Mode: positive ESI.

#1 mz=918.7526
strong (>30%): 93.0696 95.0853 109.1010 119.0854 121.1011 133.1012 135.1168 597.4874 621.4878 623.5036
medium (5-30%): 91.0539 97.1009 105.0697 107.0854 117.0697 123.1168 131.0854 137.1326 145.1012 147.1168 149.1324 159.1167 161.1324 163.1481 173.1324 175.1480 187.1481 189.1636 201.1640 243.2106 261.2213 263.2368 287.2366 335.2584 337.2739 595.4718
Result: Level 3: TG 56:9 | C59H96O6 | [M+NH4]+. Retention 26.0 min.
Peak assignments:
  91.0539 = C7H7+
  93.0696 = C7H9+
  95.0853 = C7H11+
  97.1009 = C7H13+
  105.0697 = C8H9+
  107.0854 = C8H11+
  109.1010 = C8H13+
  117.0697 = C9H9+
  119.0854 = C9H11+
  121.1011 = C9H13+
  123.1168 = C9H15+
  131.0854 = C10H11+
  133.1012 = C10H13+
  135.1168 = C10H15+
  137.1326 = C10H17+
  145.1012 = C11H13+
  147.1168 = C11H15+
  149.1324 = C11H17+
  159.1167 = C12H15+
  161.1324 = C12H17+
  163.1481 = C12H19+
  173.1324 = C13H17+
  175.1480 = C13H19+
  187.1481 = C14H19+
  189.1636 = C14H21+
  201.1640 = C15H21+
  243.2106 = C18H27+
  261.2213 = C18H29O+
  263.2368 = C18H31O+
  287.2366 = C20H31O+
  335.2584 = C21H35O3+
  337.2739 = C21H37O3+
  595.4718 = C39H63O4+
  597.4874 = C39H65O4+
  621.4878 = C41H65O4+
  623.5036 = C41H67O4+

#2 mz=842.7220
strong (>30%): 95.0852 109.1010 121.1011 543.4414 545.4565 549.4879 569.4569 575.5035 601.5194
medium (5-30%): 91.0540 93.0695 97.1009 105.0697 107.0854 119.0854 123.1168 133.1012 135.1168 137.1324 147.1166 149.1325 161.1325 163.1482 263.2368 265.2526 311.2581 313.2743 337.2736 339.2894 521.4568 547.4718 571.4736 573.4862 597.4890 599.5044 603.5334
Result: [M+NH4]+ of TG 50:5, C53H92O6 (rule-based lipid annotation). Only the total of carbons and double bonds is known. Retention 26.5 min.
Peak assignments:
  91.0540 = C7H7+
  93.0695 = C7H9+
  95.0852 = C7H11+
  97.1009 = C7H13+
  105.0697 = C8H9+
  107.0854 = C8H11+
  109.1010 = C8H13+
  119.0854 = C9H11+
  121.1011 = C9H13+
  123.1168 = C9H15+
  133.1012 = C10H13+
  135.1168 = C10H15+
  137.1324 = C10H17+
  147.1166 = C11H15+
  149.1325 = C11H17+
  161.1325 = C12H17+
  163.1482 = C12H19+
  263.2368 = C18H31O+
  265.2526 = C18H33O+
  311.2581 = C19H35O3+
  313.2743 = C19H37O3+
  337.2736 = C21H37O3+
  339.2894 = C21H39O3+
  521.4568 = C33H61O4+
  543.4414 = C35H59O4+
  545.4565 = C35H61O4+
  547.4718 = C35H63O4+
  549.4879 = C35H65O4+
  569.4569 = C37H61O4+
  571.4736 = C37H63O4+
  573.4862 = C37H65O4+
  575.5035 = C37H67O4+
  597.4890 = C39H65O4+
  599.5044 = C39H67O4+
  601.5194 = C39H69O4+
  603.5334 = C39H71O4+

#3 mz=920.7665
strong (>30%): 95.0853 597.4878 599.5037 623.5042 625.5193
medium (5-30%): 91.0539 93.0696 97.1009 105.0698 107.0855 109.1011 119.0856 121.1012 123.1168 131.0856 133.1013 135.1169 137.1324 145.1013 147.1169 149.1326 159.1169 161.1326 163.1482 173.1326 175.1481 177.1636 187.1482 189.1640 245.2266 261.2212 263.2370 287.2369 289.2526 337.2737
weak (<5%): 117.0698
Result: Level 3: TG 56:8 | C59H98O6 | [M+NH4]+. Sum composition; the individual chains are not resolved. Retention 26.4 min.
Peak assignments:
  91.0539 = C7H7+
  93.0696 = C7H9+
  95.0853 = C7H11+
  97.1009 = C7H13+
  105.0698 = C8H9+
  107.0855 = C8H11+
  109.1011 = C8H13+
  117.0698 = C9H9+
  119.0856 = C9H11+
  121.1012 = C9H13+
  123.1168 = C9H15+
  131.0856 = C10H11+
  133.1013 = C10H13+
  135.1169 = C10H15+
  137.1324 = C10H17+
  145.1013 = C11H13+
  147.1169 = C11H15+
  149.1326 = C11H17+
  159.1169 = C12H15+
  161.1326 = C12H17+
  163.1482 = C12H19+
  173.1326 = C13H17+
  175.1481 = C13H19+
  177.1636 = C13H21+
  187.1482 = C14H19+
  189.1640 = C14H21+
  245.2266 = C18H29+
  261.2212 = C18H29O+
  263.2370 = C18H31O+
  287.2369 = C20H31O+
  289.2526 = C20H33O+
  337.2737 = C21H37O3+
  597.4878 = C39H65O4+
  599.5037 = C39H67O4+
  623.5042 = C41H67O4+
  625.5193 = C41H69O4+

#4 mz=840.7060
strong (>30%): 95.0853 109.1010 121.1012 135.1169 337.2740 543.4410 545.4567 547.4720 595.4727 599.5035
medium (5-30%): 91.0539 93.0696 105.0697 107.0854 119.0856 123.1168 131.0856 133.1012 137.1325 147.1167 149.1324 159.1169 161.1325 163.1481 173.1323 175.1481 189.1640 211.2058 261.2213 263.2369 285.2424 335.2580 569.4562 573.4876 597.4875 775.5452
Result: Lipid: TG 50:6 (C53H90O6, [M+NH4]+). Retention 25.8 min.
Peak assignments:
  91.0539 = C7H7+
  93.0696 = C7H9+
  95.0853 = C7H11+
  105.0697 = C8H9+
  107.0854 = C8H11+
  109.1010 = C8H13+
  119.0856 = C9H11+
  121.1012 = C9H13+
  123.1168 = C9H15+
  131.0856 = C10H11+
  133.1012 = C10H13+
  135.1169 = C10H15+
  137.1325 = C10H17+
  147.1167 = C11H15+
  149.1324 = C11H17+
  159.1169 = C12H15+
  161.1325 = C12H17+
  163.1481 = C12H19+
  173.1323 = C13H17+
  175.1481 = C13H19+
  189.1640 = C14H21+
  211.2058 = C14H27O+
  261.2213 = C18H29O+
  263.2369 = C18H31O+
  285.2424 = C17H33O3+
  335.2580 = C21H35O3+
  337.2740 = C21H37O3+
  543.4410 = C35H59O4+
  545.4567 = C35H61O4+
  547.4720 = C35H63O4+
  569.4562 = C37H61O4+
  573.4876 = C37H65O4+
  595.4727 = C39H63O4+
  597.4875 = C39H65O4+
  599.5035 = C39H67O4+

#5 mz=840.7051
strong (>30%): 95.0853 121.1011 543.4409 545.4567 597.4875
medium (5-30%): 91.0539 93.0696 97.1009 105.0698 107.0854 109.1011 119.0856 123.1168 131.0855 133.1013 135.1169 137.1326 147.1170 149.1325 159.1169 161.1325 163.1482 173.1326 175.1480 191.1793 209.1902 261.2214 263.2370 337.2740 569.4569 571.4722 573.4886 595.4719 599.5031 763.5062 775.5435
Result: [M+NH4]+ of TG 50:6, C53H90O6 (rule-based lipid annotation). Retention 25.7 min.
Peak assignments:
  91.0539 = C7H7+
  93.0696 = C7H9+
  95.0853 = C7H11+
  97.1009 = C7H13+
  105.0698 = C8H9+
  107.0854 = C8H11+
  109.1011 = C8H13+
  119.0856 = C9H11+
  121.1011 = C9H13+
  123.1168 = C9H15+
  131.0855 = C10H11+
  133.1013 = C10H13+
  135.1169 = C10H15+
  137.1326 = C10H17+
  147.1170 = C11H15+
  149.1325 = C11H17+
  159.1169 = C12H15+
  161.1325 = C12H17+
  163.1482 = C12H19+
  173.1326 = C13H17+
  175.1480 = C13H19+
  191.1793 = C14H23+
  209.1902 = C14H25O+
  261.2214 = C18H29O+
  263.2370 = C18H31O+
  337.2740 = C21H37O3+
  543.4409 = C35H59O4+
  545.4567 = C35H61O4+
  569.4569 = C37H61O4+
  571.4722 = C37H63O4+
  573.4886 = C37H65O4+
  595.4719 = C39H63O4+
  597.4875 = C39H65O4+
  599.5031 = C39H67O4+

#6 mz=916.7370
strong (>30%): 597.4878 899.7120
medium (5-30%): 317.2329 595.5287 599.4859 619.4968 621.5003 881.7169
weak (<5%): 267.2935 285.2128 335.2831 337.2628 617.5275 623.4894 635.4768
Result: Ion formula C59H98NO6+; adduct and structure open. Class: Glycerolipids. Retention 25.7 min.
Peak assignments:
  317.2329 = C17H33O5+
  595.5287 = C37H71O5+
  597.4878 = C39H65O4+
  619.4968 = C41H65NO3+•
  899.7120 = C59H95O6+ loss of NH3

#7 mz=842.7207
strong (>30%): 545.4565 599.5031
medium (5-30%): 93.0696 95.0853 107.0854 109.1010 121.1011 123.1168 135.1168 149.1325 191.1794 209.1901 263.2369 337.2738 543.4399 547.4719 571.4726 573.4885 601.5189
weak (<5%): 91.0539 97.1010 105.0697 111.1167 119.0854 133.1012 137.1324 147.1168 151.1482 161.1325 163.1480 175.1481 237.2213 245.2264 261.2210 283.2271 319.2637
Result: triacylglycerol; TG 50:5; C53H92O6; [M+NH4]+. Retention 26.1 min.
Peak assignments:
  93.0696 = C7H9+
  95.0853 = C7H11+
  97.1010 = C7H13+
  107.0854 = C8H11+
  109.1010 = C8H13+
  121.1011 = C9H13+
  123.1168 = C9H15+
  133.1012 = C10H13+
  135.1168 = C10H15+
  137.1324 = C10H17+
  149.1325 = C11H17+
  161.1325 = C12H17+
  163.1480 = C12H19+
  191.1794 = C14H23+
  209.1901 = C14H25O+
  237.2213 = C16H29O+
  245.2264 = C18H29+
  261.2210 = C18H29O+
  263.2369 = C18H31O+
  337.2738 = C21H37O3+
  543.4399 = C35H59O4+
  545.4565 = C35H61O4+
  547.4719 = C35H63O4+
  571.4726 = C37H63O4+
  573.4885 = C37H65O4+
  599.5031 = C39H67O4+
  601.5189 = C39H69O4+

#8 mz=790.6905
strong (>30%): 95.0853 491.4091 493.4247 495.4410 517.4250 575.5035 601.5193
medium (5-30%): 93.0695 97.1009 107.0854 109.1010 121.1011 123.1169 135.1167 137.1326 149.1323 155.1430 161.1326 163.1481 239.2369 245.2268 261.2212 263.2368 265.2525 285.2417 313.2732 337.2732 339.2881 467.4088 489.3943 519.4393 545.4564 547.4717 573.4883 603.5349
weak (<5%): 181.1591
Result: Level 3: TG 46:3 | C49H88O6 | [M+NH4]+. Retention 26.2 min.
Peak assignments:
  93.0695 = C7H9+
  95.0853 = C7H11+
  97.1009 = C7H13+
  107.0854 = C8H11+
  109.1010 = C8H13+
  121.1011 = C9H13+
  123.1169 = C9H15+
  135.1167 = C10H15+
  137.1326 = C10H17+
  149.1323 = C11H17+
  155.1430 = C10H19O+
  161.1326 = C12H17+
  163.1481 = C12H19+
  181.1591 = C12H21O+
  239.2369 = C16H31O+
  245.2268 = C18H29+
  261.2212 = C18H29O+
  263.2368 = C18H31O+
  265.2525 = C18H33O+
  285.2417 = C17H33O3+
  313.2732 = C19H37O3+
  337.2732 = C21H37O3+
  339.2881 = C21H39O3+
  467.4088 = C29H55O4+
  489.3943 = C31H53O4+
  491.4091 = C31H55O4+
  493.4247 = C31H57O4+
  495.4410 = C31H59O4+
  517.4250 = C33H57O4+
  519.4393 = C33H59O4+
  545.4564 = C35H61O4+
  547.4717 = C35H63O4+
  573.4883 = C37H65O4+
  575.5035 = C37H67O4+
  601.5193 = C39H69O4+
  603.5349 = C39H71O4+

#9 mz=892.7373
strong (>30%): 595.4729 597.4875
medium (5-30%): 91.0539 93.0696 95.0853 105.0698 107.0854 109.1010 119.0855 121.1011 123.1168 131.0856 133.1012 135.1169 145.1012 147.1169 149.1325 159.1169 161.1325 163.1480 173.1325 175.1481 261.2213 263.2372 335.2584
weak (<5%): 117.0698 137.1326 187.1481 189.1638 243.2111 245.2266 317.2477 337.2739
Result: Level 3: TG 54:8 | C57H94O6 | [M+NH4]+. Retention 25.9 min.
Peak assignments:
  91.0539 = C7H7+
  93.0696 = C7H9+
  95.0853 = C7H11+
  105.0698 = C8H9+
  107.0854 = C8H11+
  109.1010 = C8H13+
  119.0855 = C9H11+
  121.1011 = C9H13+
  123.1168 = C9H15+
  131.0856 = C10H11+
  133.1012 = C10H13+
  135.1169 = C10H15+
  145.1012 = C11H13+
  147.1169 = C11H15+
  149.1325 = C11H17+
  159.1169 = C12H15+
  161.1325 = C12H17+
  163.1480 = C12H19+
  173.1325 = C13H17+
  175.1481 = C13H19+
  243.2111 = C18H27+
  261.2213 = C18H29O+
  263.2372 = C18H31O+
  317.2477 = C21H33O2+
  335.2584 = C21H35O3+
  595.4729 = C39H63O4+
  597.4875 = C39H65O4+

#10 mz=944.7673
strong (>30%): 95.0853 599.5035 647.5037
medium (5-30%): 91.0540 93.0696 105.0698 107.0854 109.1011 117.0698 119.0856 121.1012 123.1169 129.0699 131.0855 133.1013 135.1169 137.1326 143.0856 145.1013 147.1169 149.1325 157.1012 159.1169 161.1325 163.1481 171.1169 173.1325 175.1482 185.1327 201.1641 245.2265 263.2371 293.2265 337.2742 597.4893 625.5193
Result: Level 3: TG 58:10 | C61H98O6 | [M+NH4]+. Retention 26.4 min.
Peak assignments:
  91.0540 = C7H7+
  93.0696 = C7H9+
  95.0853 = C7H11+
  105.0698 = C8H9+
  107.0854 = C8H11+
  109.1011 = C8H13+
  117.0698 = C9H9+
  119.0856 = C9H11+
  121.1012 = C9H13+
  123.1169 = C9H15+
  129.0699 = C10H9+
  131.0855 = C10H11+
  133.1013 = C10H13+
  135.1169 = C10H15+
  137.1326 = C10H17+
  143.0856 = C11H11+
  145.1013 = C11H13+
  147.1169 = C11H15+
  149.1325 = C11H17+
  157.1012 = C12H13+
  159.1169 = C12H15+
  161.1325 = C12H17+
  163.1481 = C12H19+
  171.1169 = C13H15+
  173.1325 = C13H17+
  175.1482 = C13H19+
  185.1327 = C14H17+
  201.1641 = C15H21+
  245.2265 = C18H29+
  263.2371 = C18H31O+
  293.2265 = C22H29+
  337.2742 = C21H37O3+
  597.4893 = C39H65O4+
  599.5035 = C39H67O4+
  625.5193 = C41H69O4+
  647.5037 = C43H67O4+

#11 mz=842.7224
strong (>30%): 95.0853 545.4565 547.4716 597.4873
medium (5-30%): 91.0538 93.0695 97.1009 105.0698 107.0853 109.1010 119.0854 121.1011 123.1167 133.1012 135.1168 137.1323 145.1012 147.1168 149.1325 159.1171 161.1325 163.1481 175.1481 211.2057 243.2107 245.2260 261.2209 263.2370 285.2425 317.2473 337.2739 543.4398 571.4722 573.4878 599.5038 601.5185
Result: [M+NH4]+ of TG 50:5, C53H92O6 (rule-based lipid annotation). Retention 26.3 min.
Peak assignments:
  91.0538 = C7H7+
  93.0695 = C7H9+
  95.0853 = C7H11+
  97.1009 = C7H13+
  105.0698 = C8H9+
  107.0853 = C8H11+
  109.1010 = C8H13+
  119.0854 = C9H11+
  121.1011 = C9H13+
  123.1167 = C9H15+
  133.1012 = C10H13+
  135.1168 = C10H15+
  137.1323 = C10H17+
  145.1012 = C11H13+
  147.1168 = C11H15+
  149.1325 = C11H17+
  159.1171 = C12H15+
  161.1325 = C12H17+
  163.1481 = C12H19+
  175.1481 = C13H19+
  211.2057 = C14H27O+
  243.2107 = C18H27+
  245.2260 = C18H29+
  261.2209 = C18H29O+
  263.2370 = C18H31O+
  285.2425 = C17H33O3+
  317.2473 = C21H33O2+
  337.2739 = C21H37O3+
  543.4398 = C35H59O4+
  545.4565 = C35H61O4+
  547.4716 = C35H63O4+
  571.4722 = C37H63O4+
  573.4878 = C37H65O4+
  597.4873 = C39H65O4+
  599.5038 = C39H67O4+
  601.5185 = C39H69O4+

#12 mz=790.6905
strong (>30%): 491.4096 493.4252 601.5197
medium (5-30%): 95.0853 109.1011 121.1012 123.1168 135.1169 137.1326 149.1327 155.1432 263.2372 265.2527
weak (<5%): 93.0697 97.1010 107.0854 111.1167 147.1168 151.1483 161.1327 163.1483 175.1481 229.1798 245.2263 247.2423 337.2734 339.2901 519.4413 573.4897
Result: Lipid: TG 46:3 (C49H88O6, [M+NH4]+). Retention 26.0 min.
Peak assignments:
  95.0853 = C7H11+
  97.1010 = C7H13+
  109.1011 = C8H13+
  121.1012 = C9H13+
  123.1168 = C9H15+
  135.1169 = C10H15+
  137.1326 = C10H17+
  149.1327 = C11H17+
  155.1432 = C10H19O+
  163.1483 = C12H19+
  229.1798 = C13H25O3+
  247.2423 = C18H31+
  263.2372 = C18H31O+
  265.2527 = C18H33O+
  491.4096 = C31H55O4+
  493.4252 = C31H57O4+
  601.5197 = C39H69O4+

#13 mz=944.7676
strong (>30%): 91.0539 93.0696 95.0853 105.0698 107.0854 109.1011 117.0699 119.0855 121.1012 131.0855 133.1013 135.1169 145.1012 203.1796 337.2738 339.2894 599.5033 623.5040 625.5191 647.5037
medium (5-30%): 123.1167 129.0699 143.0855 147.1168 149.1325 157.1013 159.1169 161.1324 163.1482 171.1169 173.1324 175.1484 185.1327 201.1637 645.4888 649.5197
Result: Level 3: TG 58:10 | C61H98O6 | [M+NH4]+. Only the total of carbons and double bonds is known. Retention 26.5 min.
Peak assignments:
  91.0539 = C7H7+
  93.0696 = C7H9+
  95.0853 = C7H11+
  105.0698 = C8H9+
  107.0854 = C8H11+
  109.1011 = C8H13+
  117.0699 = C9H9+
  119.0855 = C9H11+
  121.1012 = C9H13+
  123.1167 = C9H15+
  129.0699 = C10H9+
  131.0855 = C10H11+
  133.1013 = C10H13+
  135.1169 = C10H15+
  143.0855 = C11H11+
  145.1012 = C11H13+
  147.1168 = C11H15+
  149.1325 = C11H17+
  157.1013 = C12H13+
  159.1169 = C12H15+
  161.1324 = C12H17+
  163.1482 = C12H19+
  171.1169 = C13H15+
  173.1324 = C13H17+
  175.1484 = C13H19+
  185.1327 = C14H17+
  201.1637 = C15H21+
  203.1796 = C15H23+
  337.2738 = C21H37O3+
  339.2894 = C21H39O3+
  599.5033 = C39H67O4+
  623.5040 = C41H67O4+
  625.5191 = C41H69O4+
  645.4888 = C43H65O4+
  647.5037 = C43H67O4+
  649.5197 = C43H69O4+

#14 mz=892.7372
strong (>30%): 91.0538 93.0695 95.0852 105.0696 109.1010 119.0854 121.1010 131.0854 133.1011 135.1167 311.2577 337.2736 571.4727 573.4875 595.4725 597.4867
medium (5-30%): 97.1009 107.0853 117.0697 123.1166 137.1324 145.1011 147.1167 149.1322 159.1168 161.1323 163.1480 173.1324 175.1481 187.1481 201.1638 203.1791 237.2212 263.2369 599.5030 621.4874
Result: triacylglycerol; TG 54:8; C57H94O6; [M+NH4]+. Retention 26.2 min.
Peak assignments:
  91.0538 = C7H7+
  93.0695 = C7H9+
  95.0852 = C7H11+
  97.1009 = C7H13+
  105.0696 = C8H9+
  107.0853 = C8H11+
  109.1010 = C8H13+
  117.0697 = C9H9+
  119.0854 = C9H11+
  121.1010 = C9H13+
  123.1166 = C9H15+
  131.0854 = C10H11+
  133.1011 = C10H13+
  135.1167 = C10H15+
  137.1324 = C10H17+
  145.1011 = C11H13+
  147.1167 = C11H15+
  149.1322 = C11H17+
  159.1168 = C12H15+
  161.1323 = C12H17+
  163.1480 = C12H19+
  173.1324 = C13H17+
  175.1481 = C13H19+
  187.1481 = C14H19+
  201.1638 = C15H21+
  203.1791 = C15H23+
  237.2212 = C16H29O+
  263.2369 = C18H31O+
  311.2577 = C19H35O3+
  337.2736 = C21H37O3+
  571.4727 = C37H63O4+
  573.4875 = C37H65O4+
  595.4725 = C39H63O4+
  597.4867 = C39H65O4+
  599.5030 = C39H67O4+
  621.4874 = C41H65O4+

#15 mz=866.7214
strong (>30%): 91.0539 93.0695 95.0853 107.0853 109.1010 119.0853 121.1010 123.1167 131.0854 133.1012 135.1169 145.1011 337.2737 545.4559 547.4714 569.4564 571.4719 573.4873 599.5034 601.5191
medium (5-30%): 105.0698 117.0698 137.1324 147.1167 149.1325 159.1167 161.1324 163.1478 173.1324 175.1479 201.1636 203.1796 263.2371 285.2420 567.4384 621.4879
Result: [M+NH4]+ of TG 52:7, C55H92O6 (rule-based lipid annotation). Retention 26.1 min.
Peak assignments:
  91.0539 = C7H7+
  93.0695 = C7H9+
  95.0853 = C7H11+
  105.0698 = C8H9+
  107.0853 = C8H11+
  109.1010 = C8H13+
  117.0698 = C9H9+
  119.0853 = C9H11+
  121.1010 = C9H13+
  123.1167 = C9H15+
  131.0854 = C10H11+
  133.1012 = C10H13+
  135.1169 = C10H15+
  137.1324 = C10H17+
  145.1011 = C11H13+
  147.1167 = C11H15+
  149.1325 = C11H17+
  159.1167 = C12H15+
  161.1324 = C12H17+
  163.1478 = C12H19+
  173.1324 = C13H17+
  175.1479 = C13H19+
  201.1636 = C15H21+
  203.1796 = C15H23+
  263.2371 = C18H31O+
  285.2420 = C17H33O3+
  337.2737 = C21H37O3+
  545.4559 = C35H61O4+
  547.4714 = C35H63O4+
  567.4384 = C37H59O4+
  569.4564 = C37H61O4+
  571.4719 = C37H63O4+
  573.4873 = C37H65O4+
  599.5034 = C39H67O4+
  601.5191 = C39H69O4+
  621.4879 = C41H65O4+

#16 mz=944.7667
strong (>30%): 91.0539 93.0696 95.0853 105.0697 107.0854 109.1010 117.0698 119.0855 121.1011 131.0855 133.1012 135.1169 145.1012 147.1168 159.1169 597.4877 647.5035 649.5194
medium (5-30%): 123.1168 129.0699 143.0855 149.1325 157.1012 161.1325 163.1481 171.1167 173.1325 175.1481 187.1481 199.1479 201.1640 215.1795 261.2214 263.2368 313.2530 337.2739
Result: triacylglycerol; TG 58:10; C61H98O6; [M+NH4]+. Retention 26.2 min.
Peak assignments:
  91.0539 = C7H7+
  93.0696 = C7H9+
  95.0853 = C7H11+
  105.0697 = C8H9+
  107.0854 = C8H11+
  109.1010 = C8H13+
  117.0698 = C9H9+
  119.0855 = C9H11+
  121.1011 = C9H13+
  123.1168 = C9H15+
  129.0699 = C10H9+
  131.0855 = C10H11+
  133.1012 = C10H13+
  135.1169 = C10H15+
  143.0855 = C11H11+
  145.1012 = C11H13+
  147.1168 = C11H15+
  149.1325 = C11H17+
  157.1012 = C12H13+
  159.1169 = C12H15+
  161.1325 = C12H17+
  163.1481 = C12H19+
  171.1167 = C13H15+
  173.1325 = C13H17+
  175.1481 = C13H19+
  187.1481 = C14H19+
  199.1479 = C15H19+
  201.1640 = C15H21+
  215.1795 = C16H23+
  261.2214 = C18H29O+
  263.2368 = C18H31O+
  313.2530 = C22H33O+
  337.2739 = C21H37O3+
  597.4877 = C39H65O4+
  647.5035 = C43H67O4+
  649.5194 = C43H69O4+

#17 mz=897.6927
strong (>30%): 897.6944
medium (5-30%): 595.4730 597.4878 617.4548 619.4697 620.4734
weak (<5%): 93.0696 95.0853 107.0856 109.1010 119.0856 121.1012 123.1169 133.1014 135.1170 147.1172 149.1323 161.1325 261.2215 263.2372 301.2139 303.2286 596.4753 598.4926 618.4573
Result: Likely formula C57H94O6 ([M+Na]+, ion C57H94NaO6+). Class: Glycerolipids. Retention 25.9 min.
Peak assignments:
  93.0696 = C7H9+
  95.0853 = C7H11+
  109.1010 = C8H13+
  121.1012 = C9H13+
  135.1170 = C10H15+
  261.2215 = C18H29O+
  301.2139 = C18H30NaO2+
  595.4730 = C39H63O4+
  597.4878 = C39H65O4+
  897.6944 = C57H94NaO6+ precursor

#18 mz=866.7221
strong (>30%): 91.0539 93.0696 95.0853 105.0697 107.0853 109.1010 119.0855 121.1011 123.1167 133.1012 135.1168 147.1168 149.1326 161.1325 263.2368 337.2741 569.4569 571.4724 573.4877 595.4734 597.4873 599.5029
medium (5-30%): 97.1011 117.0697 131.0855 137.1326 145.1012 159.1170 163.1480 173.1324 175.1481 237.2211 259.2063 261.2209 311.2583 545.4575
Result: Level 3: TG 52:7 | C55H92O6 | [M+NH4]+. Retention 26.0 min.
Peak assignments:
  91.0539 = C7H7+
  93.0696 = C7H9+
  95.0853 = C7H11+
  97.1011 = C7H13+
  105.0697 = C8H9+
  107.0853 = C8H11+
  109.1010 = C8H13+
  117.0697 = C9H9+
  119.0855 = C9H11+
  121.1011 = C9H13+
  123.1167 = C9H15+
  131.0855 = C10H11+
  133.1012 = C10H13+
  135.1168 = C10H15+
  137.1326 = C10H17+
  145.1012 = C11H13+
  147.1168 = C11H15+
  149.1326 = C11H17+
  159.1170 = C12H15+
  161.1325 = C12H17+
  163.1480 = C12H19+
  173.1324 = C13H17+
  175.1481 = C13H19+
  237.2211 = C16H29O+
  259.2063 = C18H27O+
  261.2209 = C18H29O+
  263.2368 = C18H31O+
  311.2583 = C19H35O3+
  337.2741 = C21H37O3+
  545.4575 = C35H61O4+
  569.4569 = C37H61O4+
  571.4724 = C37H63O4+
  573.4877 = C37H65O4+
  595.4734 = C39H63O4+
  597.4873 = C39H65O4+
  599.5029 = C39H67O4+

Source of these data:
Organism or sample type: Homo sapiens
Instrument: LTQ Velos ETD
Sample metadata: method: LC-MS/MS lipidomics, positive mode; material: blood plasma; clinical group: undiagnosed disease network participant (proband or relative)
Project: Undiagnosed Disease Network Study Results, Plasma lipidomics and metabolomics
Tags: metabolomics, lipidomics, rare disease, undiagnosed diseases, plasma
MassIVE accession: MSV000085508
